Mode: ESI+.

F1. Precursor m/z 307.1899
109.0649,"44" [C7H9O+] 121.1012,"43" [C9H13+] 149.0594,"123" [C9H9O2+] 203.1274,"113" [C10H19O4+]
205.1219,"190" [C13H17O2+] 233.1531,"291" [C15H21O2+ (C3H6O2 lost)] 261.1844,"64" [C17H25O2+ (CH2O2 lost)] 271.1684,"46" [C18H23O2+ (2 H2O lost)]
289.1790,"999" [C18H25O3+ (H2O lost)] 307.1904,"277" [C18H27O4+ precursor]
What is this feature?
C18H27O4+; most likely C18H26O4 as [M+H]+. No structure assigned. Retention time: 14.4 min.
Ranked candidates for C18H26O4 [M+H]+: 10-(2-ethylphenoxy)-10-oxodecanoic acid, CCc1ccccc1OC(=O)CCCCCCCCC(=O)O (0.19); Cc1cc(C)c(O)c(C(=O)CCCCCCCCC(=O)O)c1 (in silico) (0.03); none of these (0.78)

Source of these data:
Sample origin: Solanum pseudoquina
Acquired on: Q Exactive Plus
Preparation in this study: Herbarium plant material extracted; LC-MS/MS on Q Exactive Plus in positive mode.
Run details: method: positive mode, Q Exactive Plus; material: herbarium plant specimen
Title: RFA Herbarium Solanum samples 2018
